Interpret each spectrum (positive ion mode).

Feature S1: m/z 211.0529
- [63.9797, 6]
- [77.0389, 7] = C6H5+
- [78.0307, 4]
- [78.0466, 4]
- [78.9968, 5]
- [80.0484, 4] = C5H6N+
- [92.0639, 3]
- [103.0424, 4]
- [104.0492, 16] = C7H6N+
- [105.0448, 5] = C6H5N2+
- [107.0462, 4]
- [131.0591, 31] = C8H7N2+ loss of CH4O2S
- [151.0322, 13] = C7H7N2S+ loss of C2H4O2
- [152.0166, 5] = C7H6NOS+ loss of C2H5NO
- [167.0649, 4]
- [179.0265, 100] = C8H7N2OS+ loss of CH4O
- [180.0330, 8]
- [211.0522, 4] = C9H11N2O2S+ (precursor)
Call: Ion C9H11N2O2S+, likely [M+H]+ of C9H10N2O2S; structure open. Retention time: 8.8 min.

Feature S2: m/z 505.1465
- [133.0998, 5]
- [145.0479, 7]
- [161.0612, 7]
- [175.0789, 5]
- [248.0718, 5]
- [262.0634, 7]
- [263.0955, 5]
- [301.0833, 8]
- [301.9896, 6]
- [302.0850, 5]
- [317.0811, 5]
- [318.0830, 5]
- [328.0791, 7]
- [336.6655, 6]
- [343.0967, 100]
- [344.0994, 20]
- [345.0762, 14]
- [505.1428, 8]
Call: No annotation. Retention time: 11.3 min.

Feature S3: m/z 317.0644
- [95.0130, 6] = C5H3O2+
- [126.0305, 4] = C6H6O3+•
- [128.0630, 4]
- [153.0177, 35] = C7H5O4+
- [154.0198, 11]
- [179.0365, 5]
- [201.0540, 9] = C12H9O3+
- [202.0272, 5]
- [217.0497, 19] = C12H9O4+
- [218.0594, 5]
- [228.0402, 10] = C13H8O4+•
- [229.0500, 10] = C13H9O4+ loss of C3H4O3
- [230.0577, 9] = C13H10O4+•
- [245.0430, 27] = C13H9O5+ loss of C3H4O2
- [259.0625, 9]
- [285.0368, 6]
- [302.0428, 8]
- [317.0658, 100] = C16H13O7+ (precursor)
Call: Composition C16H13O7+; not identified further. Retention time: 8.0 min.

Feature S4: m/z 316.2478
- [45.0333, 2]
- [57.0700, 5] = C4H9+
- [70.0630, 3]
- [72.0448, 5] = C3H6NO+
- [87.9174, 2]
- [88.0744, 4]
- [106.0860, 25] = C4H12NO2+
- [116.0703, 100] = C5H10NO2+
- [117.0739, 6]
- [134.0815, 26] = C5H12NO3+
- [135.0820, 3]
Call: Composition C17H34NO4+; not identified further. Class: Fatty Acyls. Retention time: 19.0 min.

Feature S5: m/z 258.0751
- [89.0382, 3]
- [102.0229, 3]
- [115.0539, 47] = C9H7+
- [115.0894, 3]
- [116.0517, 6]
- [130.0287, 5]
- [140.0468, 10]
- [142.0642, 3]
- [143.0514, 5]
- [155.0572, 3]
- [156.0638, 4]
- [169.0525, 3]
- [170.0614, 8]
- [198.0550, 100] = C12H8NO2+ loss of C2H4O2
- [199.0605, 24]
- [199.1185, 4]
- [226.0501, 15] = C13H8NO3+ loss of CH4O
- [245.0708, 3]
Call: Ion C14H12NO4+, likely [M+H]+ of C14H11NO4; structure open. Retention time: 11.9 min.

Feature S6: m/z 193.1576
- [55.0547, 70] = C4H7+
- [57.0690, 26] = C4H9+
- [67.0539, 29] = C5H7+
- [69.0342, 32] = C4H5O+
- [69.0693, 27] = C5H9+
- [83.0498, 26] = C5H7O+
- [95.0856, 67] = C7H11+ loss of C6H10O
- [105.0700, 26] = C8H9+ loss of C5H12O
- [107.0868, 34]
- [109.1002, 73] = C8H13+ loss of C5H8O
- [119.0848, 29] = C9H11+ loss of C4H10O
- [121.0997, 29]
- [123.0801, 42] = C8H11O+ loss of C5H10
- [133.1015, 38] = C10H13+ loss of C3H8O
- [135.1167, 100] = C10H15+ loss of C3H6O
- [136.1176, 32]
- [137.0947, 21]
- [193.1576, 34] = C13H21O+ (precursor)
Call: Composition C13H21O+; not identified further. Retention time: 8.2 min.
Chance of each structure for C13H20O [M+H]+: 0.12 Ionone, CC(=O)C=CC1C(C)=CCCC1(C)C; 0.88 not listed

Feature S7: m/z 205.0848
- [75.0235, 8]
- [91.0541, 39] = C7H7+
- [115.0545, 30] = C9H7+ loss of C3H6O3
- [116.0588, 14]
- [119.0491, 12] = C8H7O+ loss of C4H6O2
- [128.0630, 8]
- [131.0489, 19] = C9H7O+ loss of C3H6O2
- [145.0654, 67] = C10H9O+ loss of C2H4O2
- [147.0440, 39] = C9H7O2+ loss of C3H6O
- [161.0596, 8] = C10H9O2+ loss of C2H4O
- [173.0578, 13]
- [174.0699, 12]
- [175.0392, 13] = C10H7O3+ loss of C2H6
- [177.0930, 8]
- [189.0564, 25]
- [190.0620, 100] = C11H10O3+•
- [191.0659, 20]
- [205.0862, 57] = C12H13O3+ (precursor)
Call: Ion C12H13O3+, likely [M+H]+ of C12H12O3; structure open. Retention time: 12.1 min.
Chance of each structure for C12H12O3 [M+H]+: 0.19 6,8-dimethoxynaphthalen-1-ol, COc1cc(OC)c2c(O)cccc2c1; 0.81 not listed

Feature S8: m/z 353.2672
- [67.0543, 39] = C5H7+
- [79.0541, 29] = C6H7+
- [81.0696, 91] = C6H9+
- [91.0542, 19] = C7H7+
- [93.0701, 47] = C7H9+
- [95.0851, 55] = C7H11+
- [107.0854, 17] = C8H11+
- [109.1017, 29] = C8H13+
- [121.0992, 17]
- [123.1169, 28] = C9H15+
- [133.1008, 19] = C10H13+
- [135.1167, 27] = C10H15+
- [149.1327, 29] = C11H17+
- [163.1491, 23]
- [173.1347, 17]
- [243.2113, 23]
- [261.2207, 100] = C18H29O+ loss of C3H8O3
- [262.2259, 21]
Call: Lipid MG 18:3 (C21H36O4, [M+H]+); chains and positions are not fixed. Retention time: 17.8 min.

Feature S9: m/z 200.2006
- [56.0497, 11] = C3H6N+
- [57.0695, 19] = C4H9+
- [69.0704, 14] = C5H9+
- [71.9327, 5]
- [74.0599, 15] = C3H8NO+
- [84.0512, 7]
- [85.1015, 11] = C6H13+
- [88.0751, 18] = C4H10NO+
- [102.0899, 10]
- [105.0490, 10]
- [125.9586, 8]
- [128.9467, 6]
- [135.8982, 7]
- [144.8669, 9]
- [146.9587, 11]
- [158.9603, 10]
- [200.1991, 100] = C12H26NO+ (precursor)
Call: Ion C12H26NO+, likely [M+H]+ of C12H25NO; structure open. Retention time: 17.7 min.
Chance of each structure for C12H25NO [M+H]+: 0.38 Dodecanamide, CCCCCCCCCCCC(N)=O; 0.62 not listed

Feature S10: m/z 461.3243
- [59.0493, 4]
- [69.0696, 16] = C5H9+
- [93.0703, 6] = C7H9+
- [95.0855, 8] = C7H11+
- [109.1008, 5] = C8H13+
- [121.1016, 4]
- [137.0597, 4]
- [149.1330, 3]
- [151.0743, 7] = C9H11O2+
- [165.0537, 11] = C9H9O3+
- [167.0701, 100] = C9H11O3+
- [168.0725, 4]
- [189.0901, 8] = C12H13O2+
- [203.1054, 4]
- [207.1012, 3]
- [425.3068, 4]
- [443.3146, 9] = C28H43O4+ loss of H2O
- [461.3255, 40] = C28H45O5+ (precursor)
Call: Composition C28H45O5+; not identified further. Retention time: 20.6 min.

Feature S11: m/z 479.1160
- [69.0340, 5] = C4H5O+
- [73.0284, 3] = C3H5O2+
- [81.0319, 3]
- [85.0285, 9] = C4H5O2+
- [97.0279, 6] = C5H5O2+
- [113.0250, 3]
- [127.0377, 3]
- [145.0486, 7] = C6H9O4+
- [274.0492, 5]
- [285.0408, 7]
- [302.0426, 12] = C15H10O7+•
- [303.0495, 25] = C15H11O7+
- [304.0515, 3]
- [317.0652, 100] = C16H13O7+
- [318.0692, 12]
- [319.0699, 3]
Call: Putatively Isorhamnetin-3-O-glucoside (C22H22O12, [M+H]+): c12c(O)cc(O)cc1oc(-c1ccc(O)c(OC)c1)c(OC1OC(CO)C(O)C(O)C1O)c2=O Regioisomers cannot be ruled out by MS2. Compound class: Phenylpropanoids and polyketides / Flavonoids. Retention time: 8.0 min.

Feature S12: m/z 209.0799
- [45.0475, 16]
- [55.0177, 28] = C3H3O+
- [77.0369, 18]
- [78.0459, 50] = C6H6+•
- [79.0540, 16] = C6H7+
- [91.0545, 40] = C7H7+
- [105.0464, 23]
- [106.0407, 100] = C7H6O+•
- [121.0648, 41] = C8H9O+ loss of C3H4O3
- [123.0441, 20] = C7H7O2+ loss of C4H6O2
- [134.0392, 22]
- [137.0591, 27] = C8H9O2+ loss of C3H4O2
- [138.0669, 23] = C8H10O2+•
- [148.0504, 15]
- [149.0587, 71] = C9H9O2+ loss of C2H4O2
- [151.0319, 32]
- [177.0552, 40]
- [181.0789, 16]
Call: Composition C11H13O4+; not identified further. Retention time: 8.9 min.

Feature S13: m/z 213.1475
- [55.0539, 32] = C4H7+
- [57.0701, 31] = C4H9+
- [69.0698, 7] = C5H9+
- [85.0653, 7] = C5H9O+
- [91.0540, 8] = C7H7+
- [93.0691, 8] = C7H9+
- [95.0853, 8] = C7H11+
- [97.0655, 7] = C6H9O+
- [107.0858, 13] = C8H11+
- [111.0436, 100] = C6H7O2+
- [125.0591, 39] = C7H9O2+ loss of C5H12O
- [126.0641, 8]
- [135.0807, 14] = C9H11O+ loss of C3H10O2
- [135.1170, 20] = C10H15+ loss of C2H6O3
- [145.1004, 13] = C11H13+ loss of CH8O3
- [163.1105, 13] = C11H15O+ loss of CH6O2
- [181.1220, 16] = C11H17O2+ loss of CH4O
- [195.1379, 6] = C12H19O2+ loss of H2O
Call: Composition C12H21O3+; not identified further. Retention time: 16.7 min.

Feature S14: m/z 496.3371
- [46.0630, 7]
- [57.0730, 9]
- [60.0806, 12] = C3H10N+
- [81.0677, 6]
- [86.0970, 52] = C5H12N+
- [87.0993, 7]
- [104.1062, 70] = C5H14NO+
- [124.9998, 18] = C2H6O4P+
- [166.0588, 6]
- [184.0718, 100] = C9H12O4+•
- [185.0746, 7]
- [197.1317, 6] = C15H17+
- [265.1629, 7]
- [313.2772, 10]
- [314.2722, 7]
- [417.6703, 7]
- [478.3251, 7]
- [496.3411, 76] = C24H51NO7P+ (precursor)
Call: LPC 16:0, C24H50NO7P, [M+H]+; lysophosphatidylcholine by its class-specific fragments. Retention time: 19.6 min.

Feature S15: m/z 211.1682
- [55.0547, 27] = C4H7+
- [67.0541, 20] = C5H7+
- [69.0342, 22] = C4H5O+
- [69.0702, 16] = C5H9+
- [79.0534, 14] = C6H7+
- [81.0699, 20] = C6H9+
- [83.0493, 14] = C5H7O+
- [83.0866, 15]
- [95.0867, 19]
- [107.0847, 11] = C8H11+
- [109.0648, 22] = C7H9O+
- [109.1014, 100] = C8H13+
- [121.1020, 9]
- [123.0802, 25] = C8H11O+ loss of C5H12O
- [135.1171, 49] = C10H15+ loss of C3H8O2
- [137.0952, 23] = C9H13O+ loss of C4H10O
- [151.1117, 12] = C10H15O+ loss of C3H8O
- [151.1483, 11] = C11H19+ loss of C2H4O2
Call: Composition C13H23O2+; not identified further. Retention time: 8.1 min.

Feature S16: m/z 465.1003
- [70.0641, 8]
- [84.0443, 6]
- [85.0280, 10] = C4H5O2+
- [86.9920, 5]
- [95.0151, 5]
- [133.0277, 7] = C8H5O2+
- [153.0172, 9] = C7H5O4+
- [183.0244, 7]
- [198.0632, 6]
- [257.0416, 8]
- [286.0433, 10]
- [287.0527, 28]
- [288.0588, 17]
- [289.0602, 5]
- [303.0505, 100] = C15H11O7+
- [304.0594, 10]
- [397.1151, 6]
- [465.0966, 6] = C21H21O12+ (precursor)
Call: Composition C21H21O12+; not identified further. Class: Flavonoids. Retention time: 8.0 min.

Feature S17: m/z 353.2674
- [57.0335, 19] = C3H5O+
- [67.0544, 51] = C5H7+
- [81.0700, 100] = C6H9+
- [91.0529, 20]
- [93.0689, 25] = C7H9+
- [95.0859, 49] = C7H11+
- [107.0865, 27]
- [109.0998, 32]
- [117.0691, 17] = C9H9+
- [121.1019, 22] = C9H13+
- [123.1166, 18] = C9H15+
- [145.1009, 19] = C11H13+
- [149.1318, 24] = C11H17+
- [163.1489, 31]
- [175.1475, 21] = C13H19+
- [243.2112, 18] = C18H27+
- [261.2212, 75] = C18H29O+ loss of C3H8O3
- [279.2308, 22] = C18H31O2+ loss of C3H6O2
Call: Lipid MG 18:3 (C21H36O4, [M+H]+); chains and positions are not fixed. Retention time: 16.0 min.

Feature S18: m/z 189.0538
- [65.0382, 21] = C5H5+
- [77.0378, 7] = C6H5+
- [89.0379, 29] = C7H5+
- [90.0407, 7]
- [91.0535, 15] = C7H7+ loss of C4H2O3
- [102.0444, 12]
- [105.0697, 12] = C8H9+ loss of C3O3
- [115.0541, 81] = C9H7+ loss of C2H2O3
- [121.0284, 100] = C7H5O2+ loss of C4H4O
- [122.0333, 7]
- [133.0645, 25] = C9H9O+ loss of C2O2
- [134.0676, 8]
- [147.0450, 7]
- [161.0597, 63] = C10H9O2+ loss of CO
- [162.0606, 9]
- [171.0535, 9]
- [176.0447, 26]
- [189.0547, 64] = C11H9O3+ (precursor)
Call: Composition C11H9O3+; not identified further. Class: Naphthalenes. Retention time: 9.0 min.

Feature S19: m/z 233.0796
- [102.0459, 11] = C8H6+•
- [107.0493, 5] = C7H7O+
- [113.9607, 5]
- [115.0546, 8] = C9H7+
- [121.0649, 7] = C8H9O+
- [123.0154, 4]
- [130.0387, 5]
- [145.0655, 12]
- [147.0438, 12] = C9H7O2+ loss of C4H6O2
- [155.0598, 13]
- [156.0603, 4]
- [163.0748, 5] = C10H11O2+ loss of C3H2O2
- [174.0691, 5]
- [176.0470, 21] = C10H8O3+•
- [187.1483, 5]
- [191.0703, 100] = C11H11O3+ loss of C2H2O
- [191.1039, 8]
- [192.0746, 10]
Call: Ion C13H13O4+, likely [M+H]+ of C13H12O4; structure open. Retention time: 9.3 min.

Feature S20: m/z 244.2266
- [55.9745, 5]
- [57.0699, 25] = C4H9+
- [58.0839, 3]
- [62.0600, 100] = C2H8NO+
- [71.0853, 7] = C5H11+
- [81.0682, 4]
- [85.1004, 12] = C6H13+
- [95.0870, 14]
- [96.0912, 4]
- [99.1187, 7]
- [123.1149, 3]
- [165.1685, 2]
- [183.1720, 7]
- [184.1819, 3]
- [198.1789, 3]
- [226.2184, 6]
- [227.1962, 6]
- [227.2167, 3]
Call: [M+H]+ of NAE 12:0, C14H29NO2 (rule-based lipid annotation). Retention time: 16.7 min.

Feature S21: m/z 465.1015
- [83.0474, 9]
- [85.0283, 20] = C4H5O2+
- [99.0420, 8]
- [105.0330, 9] = C7H5O+
- [117.0369, 8]
- [154.0198, 9]
- [165.0174, 10] = C8H5O4+
- [175.0376, 8] = C10H7O3+
- [175.1070, 8]
- [188.7962, 10]
- [219.0675, 8]
- [259.0596, 8] = C14H11O5+
- [268.0938, 8]
- [288.0574, 13]
- [301.0682, 9]
- [303.0503, 100] = C15H11O7+
- [387.1240, 10]
- [465.0984, 12] = C21H21O12+ (precursor)
Call: Composition C21H21O12+; not identified further. Class: Flavonoids. Retention time: 8.5 min.

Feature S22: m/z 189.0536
- [65.0380, 9]
- [77.0389, 6]
- [89.0386, 37]
- [103.0540, 3]
- [105.0701, 10]
- [114.0447, 4]
- [115.0540, 52] = C9H7+ loss of C2H2O3
- [116.0579, 9]
- [121.0281, 100] = C7H5O2+ loss of C4H4O
- [122.0312, 8]
- [133.0642, 23] = C9H9O+ loss of C2O2
- [134.0682, 4]
- [143.0474, 4]
- [147.0424, 3]
- [161.0595, 80] = C10H9O2+ loss of CO
- [162.0635, 5]
- [171.0448, 8]
- [189.0546, 93] = C11H9O3+ (precursor)
Call: [M+H]+ of C11H8O3. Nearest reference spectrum Plumbagin, CC1=CC(=O)c2c(O)cccc2C1=O; the fit is partial, so an isomer is as likely. Compound class: Benzenoids / Naphthalenes. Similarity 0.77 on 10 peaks. Retention time: 13.6 min.

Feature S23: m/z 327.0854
- [55.0176, 11] = C3H3O+
- [81.0701, 12] = C6H9+
- [121.0641, 13] = C8H9O+
- [135.0824, 12]
- [139.0388, 100] = C7H7O3+
- [140.0412, 22]
- [143.0442, 13]
- [145.0634, 21]
- [156.0916, 12]
- [161.0577, 24]
- [190.0597, 17]
- [211.0778, 15]
- [222.0607, 11]
- [224.0802, 11]
- [281.0802, 52] = C17H13O4+ loss of CH2O2
- [282.0862, 18]
- [309.0739, 20] = C18H13O5+ loss of H2O
- [327.0877, 34] = C18H15O6+ (precursor)
Call: Composition C18H15O6+; not identified further. Retention time: 10.2 min.

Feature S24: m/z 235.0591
- [89.0393, 12] = C7H5+
- [90.9996, 14]
- [95.0350, 12]
- [103.0541, 16] = C8H7+
- [105.0706, 18] = C8H9+
- [115.0524, 17]
- [121.0283, 16] = C7H5O2+
- [133.0629, 15]
- [135.0455, 10]
- [145.0656, 10]
- [147.0444, 11] = C9H7O2+ loss of C3H4O3
- [161.0606, 47]
- [171.0467, 16]
- [177.0546, 100] = C10H9O3+ loss of C2H2O2
- [178.0556, 12]
- [189.0538, 38] = C11H9O3+ loss of CH2O2
- [190.0610, 13] = C11H10O3+•
- [218.0536, 15]
Call: Composition C12H11O5+; not identified further. Retention time: 9.8 min.

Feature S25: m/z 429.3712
- [71.0852, 10] = C5H11+
- [83.0843, 12]
- [137.0958, 14] = C9H13O+
- [139.0367, 9]
- [139.0763, 12]
- [139.1106, 8] = C9H15O+
- [149.1008, 13]
- [151.0752, 13] = C9H11O2+
- [159.1301, 10]
- [163.1115, 23] = C11H15O+
- [164.1192, 14] = C11H16O+•
- [165.0901, 100] = C10H13O2+
- [167.0921, 8]
- [176.1172, 12]
- [185.0911, 9]
- [331.2649, 9]
- [387.8394, 11]
- [429.3670, 27] = C29H49O2+ (precursor)
Call: Composition C29H49O2+; not identified further. Retention time: 20.2 min.

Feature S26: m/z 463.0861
- [73.0275, 7] = C3H5O2+
- [85.0283, 9] = C4H5O2+
- [101.0236, 3]
- [103.0393, 3]
- [103.0538, 3]
- [113.0237, 3] = C5H5O3+
- [141.0180, 3] = C6H5O4+
- [153.0168, 5]
- [159.0275, 7] = C6H7O5+
- [165.0202, 4]
- [168.8369, 2]
- [257.0537, 3]
- [287.0018, 2]
- [287.0553, 100] = C15H11O6+
- [288.0601, 16]
- [289.0548, 2]
- [303.0499, 28]
- [304.0585, 3]
Call: [M+H]+ of C21H18O12. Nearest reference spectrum Kaempferol 3-glucuronide, O=C(O)C1OC(Oc2c(-c3ccc(O)cc3)oc3cc(O)cc(O)c3c2=O)C(O)C(O)C1O; the fit is partial, so an isomer is as likely. The isomer Luteolin 7-glucuronide (O=C(O)C1OC(Oc2cc(O)c3c(=O)cc(-c4ccc(O)c(O)c4)oc3c2)C(O)C(O)C1O) fits about as well. Compound class: Flavonoids. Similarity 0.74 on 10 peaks. Retention time: 8.0 min.

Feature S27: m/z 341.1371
- [94.0404, 17] = C6H6O+•
- [122.0353, 23] = C7H6O2+•
- [129.0684, 11]
- [137.0603, 100] = C8H9O2+
- [138.0600, 10]
- [161.0569, 13]
- [162.0615, 13]
- [172.0536, 13]
- [175.0757, 21] = C11H11O2+
- [187.0744, 13] = C12H11O2+
- [190.0785, 15]
- [202.0799, 18]
- [203.0829, 10]
- [240.0718, 13]
- [270.0868, 20]
- [291.1009, 20] = C19H15O3+ loss of CH6O2
- [292.1048, 11]
- [323.1257, 13] = C20H19O4+ loss of H2O
Call: Composition C20H21O5+; not identified further. Retention time: 7.7 min.

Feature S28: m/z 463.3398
- [55.0541, 10] = C4H7+
- [69.0692, 11] = C5H9+
- [82.0791, 9]
- [83.0848, 12] = C6H11+
- [95.0843, 22]
- [137.0592, 10] = C8H9O2+
- [139.0780, 8]
- [141.0528, 14]
- [151.1455, 12]
- [158.0941, 8]
- [166.0632, 9]
- [167.0156, 9]
- [167.0696, 100] = C9H11O3+
- [179.0726, 8]
- [191.0706, 10] = C11H11O3+
- [193.0885, 12]
- [427.3185, 14] = C28H43O3+ loss of 2 H2O
- [445.3316, 13] = C28H45O4+ loss of H2O
Call: Composition C28H47O5+; not identified further. Retention time: 20.0 min.

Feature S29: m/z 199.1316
- [55.0546, 27] = C4H7+
- [57.0700, 44] = C4H9+
- [83.0479, 12]
- [95.0853, 10] = C7H11+
- [105.0698, 11] = C8H9+ loss of C3H10O3
- [107.0855, 16] = C8H11+ loss of C3H8O3
- [111.0436, 100] = C6H7O2+ loss of C5H12O
- [112.0481, 11]
- [121.0656, 16]
- [125.0592, 55] = C7H9O2+ loss of C4H10O
- [126.0627, 13]
- [135.0806, 16] = C9H11O+ loss of C2H8O2
- [135.1178, 11]
- [137.1360, 7]
- [145.1001, 8] = C11H13+ loss of 3 H2O
- [153.1293, 7]
- [163.1137, 9]
- [182.1215, 7]
Call: Ion C11H19O3+, likely [M+H]+ of C11H18O3; structure open. Retention time: 13.1 min.

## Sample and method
Organism: Nepenthes x ventrata
MS platform: Bruker Daltonics maXis series
Sample: method: concentrated injection, positive mode; treatment: fed Drosophila melanogaster; time: 72 h; material: leaf blade; extract: polar (methanol buffer)
Dataset: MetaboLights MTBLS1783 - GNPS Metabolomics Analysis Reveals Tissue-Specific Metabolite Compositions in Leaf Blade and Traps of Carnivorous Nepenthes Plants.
Keywords: GNPS Metabolomics MetaboLights
